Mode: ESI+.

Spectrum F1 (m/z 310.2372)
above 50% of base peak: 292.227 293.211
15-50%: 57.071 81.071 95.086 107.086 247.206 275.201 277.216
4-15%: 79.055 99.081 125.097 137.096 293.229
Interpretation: Ion formula C18H32NO3+; adduct and structure open. Retention time: 4.7 min.
Annotated peaks: 293.211 C18H29O3+ | 292.227 C18H30NO2+ | 275.201 C18H27O2+ | 247.206 C17H27O+ | 137.096 C9H13O+ | 125.097 C8H13O+ | 107.086 C8H11+ | 99.081 C6H11O+ | 95.086 C7H11+ | 81.071 C6H9+ | 79.055 C6H7+ | 57.071 C4H9+

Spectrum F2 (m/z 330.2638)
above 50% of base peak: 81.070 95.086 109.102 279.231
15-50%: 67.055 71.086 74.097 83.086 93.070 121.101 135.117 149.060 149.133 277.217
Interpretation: Ion formula C18H36NO4+; adduct and structure open. Retention time: 4.8 min.
Annotated peaks: 277.217 C18H29O2+ | 149.133 C11H17+ | 149.060 C9H9O2+ | 135.117 C10H15+ | 121.101 C9H13+ | 109.102 C8H13+ | 95.086 C7H11+ | 93.070 C7H9+ | 83.086 C6H11+ | 81.070 C6H9+ | 71.086 C5H11+ | 67.055 C5H7+

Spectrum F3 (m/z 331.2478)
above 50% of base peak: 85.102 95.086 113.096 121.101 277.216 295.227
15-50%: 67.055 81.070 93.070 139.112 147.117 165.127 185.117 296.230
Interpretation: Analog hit: FA 18:1;O2 | [M+H]+ | delta +15.9949 | +O. So [M+H]+ of C18H34O5. The formula is firmer than the structure. Retention time: 4.4 min.
Annotated peaks: 295.227 C18H31O3+ | 277.216 C18H29O2+ | 165.127 C11H17O+ | 147.117 C11H15+ | 139.112 C9H15O+ | 121.101 C9H13+ | 113.096 C7H13O+ | 95.086 C7H11+ | 93.070 C7H9+ | 85.102 C6H13+ | 81.070 C6H9+ | 67.055 C5H7+

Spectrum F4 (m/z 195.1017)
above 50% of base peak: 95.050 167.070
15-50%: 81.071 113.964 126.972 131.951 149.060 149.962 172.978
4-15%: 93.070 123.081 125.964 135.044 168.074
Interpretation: Ion C11H15O3+, likely [M+H]+ of C11H14O3; structure open. Retention time: 4.9 min.
Possible structures for C11H14O3 [M+H]+ (probability): Ethyl 4-ethoxybenzoate, CCOC(=O)c1ccc(OCC)cc1, p=41% | something else, p=59%
Annotated peaks: 167.070 C9H11O3+ | 149.060 C9H9O2+ | 135.044 C8H7O2+ | 123.081 C8H11O+ | 95.050 C6H7O+ | 93.070 C7H9+ | 81.071 C6H9+

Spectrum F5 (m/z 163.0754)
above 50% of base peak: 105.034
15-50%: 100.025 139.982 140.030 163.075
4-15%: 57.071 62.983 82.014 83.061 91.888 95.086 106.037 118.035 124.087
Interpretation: Ion formula C10H11O2+; adduct and structure open. Retention time: 4.1 min.
Possible structures for C10H10O2 [M+H]+ (probability): Allyl benzoate, C=CCOC(=O)c1ccccc1, p=30% | Benzoylacetone, CC(=O)CC(=O)c1ccccc1, p=4% | something else, p=66%
Annotated peaks: 163.075 precursor | 105.034 C7H5O+

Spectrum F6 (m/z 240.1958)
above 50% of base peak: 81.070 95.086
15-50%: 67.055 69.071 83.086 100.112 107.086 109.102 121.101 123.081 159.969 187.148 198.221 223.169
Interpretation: Ion formula C14H26NO2+; adduct and structure open. Retention time: 4.3 min.
Annotated peaks: 223.169 C14H23O2+ | 187.148 C14H19+ | 123.081 C8H11O+ | 121.101 C9H13+ | 109.102 C8H13+ | 107.086 C8H11+ | 95.086 C7H11+ | 83.086 C6H11+ | 81.070 C6H9+ | 69.071 C5H9+ | 67.055 C5H7+

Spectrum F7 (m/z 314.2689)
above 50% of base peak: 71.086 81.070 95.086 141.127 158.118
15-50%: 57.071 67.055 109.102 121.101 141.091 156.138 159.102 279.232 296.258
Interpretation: Ion formula C18H36NO3+; adduct and structure open. Retention time: 4.7 min.
Annotated peaks: 296.258 C18H34NO2+ | 279.232 C18H31O2+ | 159.102 C8H15O3+ | 158.118 C8H16NO2+ | 156.138 C9H18NO+ | 141.127 C9H17O+ | 141.091 C8H13O2+ | 121.101 C9H13+ | 109.102 C8H13+ | 95.086 C7H11+ | 81.070 C6H9+ | 71.086 C5H11+ | 67.055 C5H7+ | 57.071 C4H9+

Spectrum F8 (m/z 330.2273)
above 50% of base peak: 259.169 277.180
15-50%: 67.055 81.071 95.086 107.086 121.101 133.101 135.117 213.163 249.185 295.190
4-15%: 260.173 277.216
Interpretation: Ion formula C17H32NO5+; adduct and structure open. Retention time: 4.2 min.
Annotated peaks: 295.190 C17H27O4+ | 277.180 C17H25O3+ | 259.169 C17H23O2+ | 249.185 C16H25O2+ | 213.163 C16H21+ | 135.117 C10H15+ | 133.101 C10H13+ | 121.101 C9H13+ | 107.086 C8H11+ | 95.086 C7H11+ | 81.071 C6H9+ | 67.055 C5H7+

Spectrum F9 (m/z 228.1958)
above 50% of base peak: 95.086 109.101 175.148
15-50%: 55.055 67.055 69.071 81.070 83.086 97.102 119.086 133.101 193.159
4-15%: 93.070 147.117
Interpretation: Ion formula C13H26NO2+; adduct and structure open. Likely class: Fatty Acyls. Retention time: 4.2 min.
Annotated peaks: 193.159 C13H21O+ | 175.148 C13H19+ | 147.117 C11H15+ | 133.101 C10H13+ | 119.086 C9H11+ | 109.101 C8H13+ | 97.102 C7H13+ | 95.086 C7H11+ | 93.070 C7H9+ | 83.086 C6H11+ | 81.070 C6H9+ | 69.071 C5H9+ | 67.055 C5H7+ | 55.055 C4H7+

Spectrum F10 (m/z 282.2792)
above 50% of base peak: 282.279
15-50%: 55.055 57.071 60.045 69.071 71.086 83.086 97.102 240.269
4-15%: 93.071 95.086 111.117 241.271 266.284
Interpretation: Ion formula C18H36NO+; adduct and structure open. Retention time: 4.9 min.
Possible structures (probability): N-[(E)-hexadec-2-enyl]acetamide, CCCCCCCCCCCCCC=CCNC(C)=O as [M+H]+, p=26% | N-[(2S,3R)-3-hydroxyhexadecan-2-yl]acetamide, CCCCCCCCCCCCCC(O)C(C)NC(C)=O as [M+H-H2O]+, p=8% | something else, p=66%
Annotated peaks: 282.279 precursor | 240.269 C16H34N+ | 111.117 C8H15+ | 97.102 C7H13+ | 95.086 C7H11+ | 93.071 C7H9+ | 83.086 C6H11+ | 71.086 C5H11+ | 69.071 C5H9+ | 60.045 C2H6NO+ | 57.071 C4H9+ | 55.055 C4H7+

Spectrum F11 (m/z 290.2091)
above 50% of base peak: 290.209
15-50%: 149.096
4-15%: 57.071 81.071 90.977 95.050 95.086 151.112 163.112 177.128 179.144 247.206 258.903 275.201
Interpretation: Ion formula C16H29NNaO2+; adduct and structure open. This ion alone may not settle the call. Retention time: 4.7 min.
Annotated peaks: 290.209 precursor | 179.144 C12H19O+ | 177.128 C12H17O+ | 163.112 C11H15O+ | 151.112 C10H15O+ | 149.096 C10H13O+ | 95.086 C7H11+ | 95.050 C6H7O+ | 81.071 C6H9+ | 57.071 C4H9+

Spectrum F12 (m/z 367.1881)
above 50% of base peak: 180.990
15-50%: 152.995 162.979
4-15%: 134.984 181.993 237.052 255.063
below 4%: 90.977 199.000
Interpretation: Ion C16H32O7P+, likely [M+H]+ of C16H31O7P; structure open. Retention time: 4.8 min.
Possible structures for C16H31O7P [M+H]+ (probability): CCCCOC(=O)CC(C(=O)O)P(=O)(OCCCC)OCCCC (in silico), p=7% | CCCCOC(=O)CC(C(=O)OCCCC)P(=O)(OCC)OCC (in silico), p=5% | something else, p=88%
Annotated peaks: 255.063 C8H16O7P+ | 237.052 C8H14O6P+ | 180.990 C4H6O6P+ | 162.979 C4H4O5P+ | 152.995 C3H6O5P+ | 134.984 C3H4O4P+

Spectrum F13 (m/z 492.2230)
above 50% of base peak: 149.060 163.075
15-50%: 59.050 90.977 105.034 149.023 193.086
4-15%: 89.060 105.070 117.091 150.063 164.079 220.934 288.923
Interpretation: Ion C25H34NO9+, likely [M+NH4]+ of C25H30O9; structure open. Likely class: Benzene and substituted derivatives. Retention time: 4.7 min.
Annotated peaks: 193.086 C11H13O3+ | 163.075 C10H11O2+ | 149.060 C9H9O2+ | 149.023 C8H5O3+ | 117.091 C6H13O2+ | 105.070 C8H9+ | 105.034 C7H5O+ | 89.060 C4H9O2+ | 59.050 C3H7O+

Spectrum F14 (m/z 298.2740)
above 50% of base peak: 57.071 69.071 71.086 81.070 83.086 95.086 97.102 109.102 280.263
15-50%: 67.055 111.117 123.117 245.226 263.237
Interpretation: Ion formula C18H36NO2+; adduct and structure open. Retention time: 4.6 min.
Annotated peaks: 280.263 C18H34NO+ | 263.237 C18H31O+ | 245.226 C18H29+ | 123.117 C9H15+ | 111.117 C8H15+ | 109.102 C8H13+ | 97.102 C7H13+ | 95.086 C7H11+ | 83.086 C6H11+ | 81.070 C6H9+ | 71.086 C5H11+ | 69.071 C5H9+ | 67.055 C5H7+ | 57.071 C4H9+

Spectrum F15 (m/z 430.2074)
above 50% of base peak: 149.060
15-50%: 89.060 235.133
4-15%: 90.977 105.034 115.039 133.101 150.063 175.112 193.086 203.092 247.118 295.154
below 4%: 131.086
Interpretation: Ion C20H32NO9+, likely [M+NH4]+ of C20H28O9; structure open. Likely class: Benzene and substituted derivatives. Retention time: 4.0 min.
Possible structures for C20H28O9 [M+NH4]+ (probability): O=C(CCCC(=O)OCCOCCOC(=O)c1ccccc1)OCCOCCO (in silico), p=12% | something else, p=88%
Annotated peaks: 295.154 C16H23O5+ | 247.118 C11H19O6+ | 235.133 C14H19O3+ | 203.092 C9H15O5+ | 193.086 C11H13O3+ | 175.112 C12H15O+ | 149.060 C9H9O2+ | 133.101 C10H13+ | 115.039 C5H7O3+ | 105.034 C7H5O+ | 89.060 C4H9O2+

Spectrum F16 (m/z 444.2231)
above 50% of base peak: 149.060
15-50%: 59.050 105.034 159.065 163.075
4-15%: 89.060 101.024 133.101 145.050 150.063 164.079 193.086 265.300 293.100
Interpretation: Ion C21H34NO9+, likely [M+NH4]+ of C21H30O9; structure open. Likely class: Benzene and substituted derivatives. Retention time: 4.2 min.
Annotated peaks: 193.086 C11H13O3+ | 163.075 C10H11O2+ | 159.065 C7H11O4+ | 149.060 C9H9O2+ | 145.050 C6H9O4+ | 133.101 C10H13+ | 105.034 C7H5O+ | 101.024 C4H5O3+ | 89.060 C4H9O2+ | 59.050 C3H7O+

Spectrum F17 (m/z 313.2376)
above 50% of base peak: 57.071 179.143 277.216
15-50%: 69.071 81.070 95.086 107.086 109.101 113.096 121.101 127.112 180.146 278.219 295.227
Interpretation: Ion formula C18H33O4+; adduct and structure open. Retention time: 4.5 min.
Annotated peaks: 295.227 C18H31O3+ | 277.216 C18H29O2+ | 179.143 C12H19O+ | 127.112 C8H15O+ | 121.101 C9H13+ | 113.096 C7H13O+ | 109.101 C8H13+ | 107.086 C8H11+ | 95.086 C7H11+ | 81.070 C6H9+ | 69.071 C5H9+ | 57.071 C4H9+

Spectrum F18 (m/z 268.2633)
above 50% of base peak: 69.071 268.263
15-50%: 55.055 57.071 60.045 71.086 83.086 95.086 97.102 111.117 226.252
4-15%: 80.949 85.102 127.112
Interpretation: Ion formula C17H34NO+; adduct and structure open. Retention time: 4.6 min.
Possible structures for C17H33NO [M+H]+ (probability): N-[(E)-pentadec-2-enyl]acetamide, CCCCCCCCCCCCC=CCNC(C)=O, p=10% | something else, p=90%
Annotated peaks: 268.263 precursor | 127.112 C8H15O+ | 111.117 C8H15+ | 97.102 C7H13+ | 95.086 C7H11+ | 85.102 C6H13+ | 83.086 C6H11+ | 71.086 C5H11+ | 69.071 C5H9+ | 60.045 C2H6NO+ | 57.071 C4H9+ | 55.055 C4H7+

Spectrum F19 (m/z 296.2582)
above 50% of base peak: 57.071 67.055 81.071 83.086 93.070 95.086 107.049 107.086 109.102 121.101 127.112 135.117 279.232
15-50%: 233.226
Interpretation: Ion formula C18H34NO2+; adduct and structure open. Retention time: 4.1 min.
Annotated peaks: 279.232 C18H31O2+ | 233.226 C17H29+ | 135.117 C10H15+ | 127.112 C8H15O+ | 121.101 C9H13+ | 109.102 C8H13+ | 107.086 C8H11+ | 107.049 C7H7O+ | 95.086 C7H11+ | 93.070 C7H9+ | 83.086 C6H11+ | 81.071 C6H9+ | 67.055 C5H7+ | 57.071 C4H9+

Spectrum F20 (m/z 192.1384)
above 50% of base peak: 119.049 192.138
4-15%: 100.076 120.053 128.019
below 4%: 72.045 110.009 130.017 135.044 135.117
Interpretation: Ion formula C12H18NO+; adduct and structure open. Likely class: Benzene and substituted derivatives. Retention time: 4.0 min.
Annotated peaks: 192.138 precursor | 119.049 C8H7O+ | 100.076 C5H10NO+

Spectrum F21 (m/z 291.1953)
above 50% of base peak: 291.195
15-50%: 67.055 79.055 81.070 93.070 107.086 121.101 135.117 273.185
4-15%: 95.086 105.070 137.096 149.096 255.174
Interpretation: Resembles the [M+H-H2O]+ spectrum of FA 18:3;O (m/z 277.2162); the precursor differs by +O -H2. Ion formula C18H27O3+. Likely change: CH2 oxidized to a carbonyl. The scaffold is a hypothesis. Retention time: 4.4 min.
Annotated peaks: 291.195 precursor | 273.185 C18H25O2+ | 255.174 C18H23O+ | 149.096 C10H13O+ | 137.096 C9H13O+ | 135.117 C10H15+ | 121.101 C9H13+ | 107.086 C8H11+ | 105.070 C8H9+ | 95.086 C7H11+ | 93.070 C7H9+ | 81.070 C6H9+ | 79.055 C6H7+ | 67.055 C5H7+

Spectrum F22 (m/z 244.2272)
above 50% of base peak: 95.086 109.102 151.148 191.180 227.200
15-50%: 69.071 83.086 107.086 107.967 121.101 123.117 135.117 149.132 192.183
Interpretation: Ion formula C14H30NO2+; adduct and structure open. Retention time: 4.8 min.
Annotated peaks: 227.200 C14H27O2+ | 191.180 C14H23+ | 151.148 C11H19+ | 149.132 C11H17+ | 123.117 C9H15+ | 121.101 C9H13+ | 109.102 C8H13+ | 107.086 C8H11+ | 95.086 C7H11+ | 83.086 C6H11+ | 69.071 C5H9+

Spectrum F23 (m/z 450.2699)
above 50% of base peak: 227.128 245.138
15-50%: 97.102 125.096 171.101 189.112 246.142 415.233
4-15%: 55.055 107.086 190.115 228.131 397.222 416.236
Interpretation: Best ion formula, uncertain: C21H40NO9+. Retention time: 4.0 min.
Annotated peaks: 415.233 C21H35O8+ | 397.222 C21H33O7+ | 245.138 C12H21O5+ | 227.128 C12H19O4+ | 189.112 C9H17O4+ | 171.101 C9H15O3+ | 125.096 C8H13O+ | 107.086 C8H11+ | 97.102 C7H13+ | 55.055 C4H7+

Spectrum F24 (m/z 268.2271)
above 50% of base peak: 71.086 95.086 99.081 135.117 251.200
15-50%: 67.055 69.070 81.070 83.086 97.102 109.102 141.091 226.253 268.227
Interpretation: Ion formula C16H30NO2+; adduct and structure open. Retention time: 4.7 min.
Annotated peaks: 268.227 precursor | 251.200 C16H27O2+ | 141.091 C8H13O2+ | 135.117 C10H15+ | 109.102 C8H13+ | 99.081 C6H11O+ | 97.102 C7H13+ | 95.086 C7H11+ | 83.086 C6H11+ | 81.070 C6H9+ | 71.086 C5H11+ | 69.070 C5H9+ | 67.055 C5H7+

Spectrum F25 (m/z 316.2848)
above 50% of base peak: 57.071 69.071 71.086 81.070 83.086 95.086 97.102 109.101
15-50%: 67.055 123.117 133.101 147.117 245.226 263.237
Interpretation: Ion formula C18H38NO3+; adduct and structure open. Retention time: 4.6 min.
Annotated peaks: 263.237 C18H31O+ | 245.226 C18H29+ | 147.117 C11H15+ | 133.101 C10H13+ | 123.117 C9H15+ | 109.101 C8H13+ | 97.102 C7H13+ | 95.086 C7H11+ | 83.086 C6H11+ | 81.070 C6H9+ | 71.086 C5H11+ | 69.071 C5H9+ | 67.055 C5H7+ | 57.071 C4H9+

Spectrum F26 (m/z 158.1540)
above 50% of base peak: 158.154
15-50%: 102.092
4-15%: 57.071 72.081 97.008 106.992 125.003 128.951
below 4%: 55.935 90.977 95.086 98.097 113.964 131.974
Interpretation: Ion formula C9H20NO+; adduct and structure open. Retention time: 4.1 min.
Annotated peaks: 158.154 precursor | 102.092 C5H12NO+ | 98.097 C6H12N+ | 95.086 C7H11+ | 72.081 C4H10N+ | 57.071 C4H9+

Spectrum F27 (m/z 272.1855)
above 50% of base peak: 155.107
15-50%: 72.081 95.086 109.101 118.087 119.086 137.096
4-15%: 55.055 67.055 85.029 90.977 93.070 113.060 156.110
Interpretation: Ion C14H26NO4+, likely [M+H]+ of C14H25NO4; structure open. Retention time: 3.9 min.
Annotated peaks: 155.107 C9H15O2+ | 137.096 C9H13O+ | 119.086 C9H11+ | 118.087 C5H12NO2+ | 113.060 C6H9O2+ | 109.101 C8H13+ | 95.086 C7H11+ | 93.070 C7H9+ | 85.029 C4H5O2+ | 72.081 C4H10N+ | 67.055 C5H7+ | 55.055 C4H7+

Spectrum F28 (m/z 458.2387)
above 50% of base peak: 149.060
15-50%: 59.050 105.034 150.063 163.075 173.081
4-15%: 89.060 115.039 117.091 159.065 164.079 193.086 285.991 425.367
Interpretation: Ion C22H36NO9+, likely [M+NH4]+ of C22H32O9; structure open. Likely class: Benzene and substituted derivatives. Retention time: 4.4 min.
Annotated peaks: 193.086 C11H13O3+ | 173.081 C8H13O4+ | 163.075 C10H11O2+ | 159.065 C7H11O4+ | 149.060 C9H9O2+ | 117.091 C6H13O2+ | 115.039 C5H7O3+ | 105.034 C7H5O+ | 89.060 C4H9O2+ | 59.050 C3H7O+

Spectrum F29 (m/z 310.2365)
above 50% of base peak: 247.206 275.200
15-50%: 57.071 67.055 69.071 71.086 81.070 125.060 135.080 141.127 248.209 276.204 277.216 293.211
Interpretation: Ion formula C18H32NO3+; adduct and structure open. Retention time: 5.0 min.
Annotated peaks: 293.211 C18H29O3+ | 275.200 C18H27O2+ | 247.206 C17H27O+ | 141.127 C9H17O+ | 135.080 C9H11O+ | 125.060 C7H9O2+ | 81.070 C6H9+ | 71.086 C5H11+ | 69.071 C5H9+ | 67.055 C5H7+ | 57.071 C4H9+

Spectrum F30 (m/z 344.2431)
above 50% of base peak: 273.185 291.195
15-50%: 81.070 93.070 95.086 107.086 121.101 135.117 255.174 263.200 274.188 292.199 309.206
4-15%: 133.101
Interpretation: Ion C18H34NO5+, likely [M+NH4]+ of C18H30O5; structure open. Retention time: 4.4 min.
Annotated peaks: 309.206 C18H29O4+ | 291.195 C18H27O3+ | 273.185 C18H25O2+ | 263.200 C17H27O2+ | 255.174 C18H23O+ | 135.117 C10H15+ | 133.101 C10H13+ | 121.101 C9H13+ | 107.086 C8H11+ | 95.086 C7H11+ | 93.070 C7H9+ | 81.070 C6H9+

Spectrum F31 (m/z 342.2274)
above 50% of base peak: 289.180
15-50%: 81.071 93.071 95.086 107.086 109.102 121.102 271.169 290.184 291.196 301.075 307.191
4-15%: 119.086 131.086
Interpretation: Ion C18H32NO5+, likely [M+NH4]+ of C18H28O5; structure open. Retention time: 4.2 min.
Annotated peaks: 307.191 C18H27O4+ | 289.180 C18H25O3+ | 271.169 C18H23O2+ | 131.086 C10H11+ | 121.102 C9H13+ | 119.086 C9H11+ | 109.102 C8H13+ | 107.086 C8H11+ | 95.086 C7H11+ | 93.071 C7H9+ | 81.071 C6H9+

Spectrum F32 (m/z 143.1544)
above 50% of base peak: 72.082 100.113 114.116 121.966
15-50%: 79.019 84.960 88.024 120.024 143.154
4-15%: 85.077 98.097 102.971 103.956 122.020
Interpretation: Ion formula C8H19N2+; adduct and structure open. Retention time: 4.1 min.
Annotated peaks: 143.154 precursor | 100.113 C6H14N+ | 98.097 C6H12N+ | 85.077 C4H9N2+ | 72.082 C4H10N+

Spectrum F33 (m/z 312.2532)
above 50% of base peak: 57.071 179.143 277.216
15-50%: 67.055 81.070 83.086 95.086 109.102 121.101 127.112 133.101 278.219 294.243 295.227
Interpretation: Ion formula C18H34NO3+; adduct and structure open. Retention time: 4.5 min.
Annotated peaks: 295.227 C18H31O3+ | 294.243 C18H32NO2+ | 277.216 C18H29O2+ | 179.143 C12H19O+ | 133.101 C10H13+ | 127.112 C8H15O+ | 121.101 C9H13+ | 109.102 C8H13+ | 95.086 C7H11+ | 83.086 C6H11+ | 81.070 C6H9+ | 67.055 C5H7+ | 57.071 C4H9+

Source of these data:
Source: Homo sapiens
Instrument: Q Exactive
Study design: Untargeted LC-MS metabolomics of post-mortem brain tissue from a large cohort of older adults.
Run details: material: brain tissue
Title: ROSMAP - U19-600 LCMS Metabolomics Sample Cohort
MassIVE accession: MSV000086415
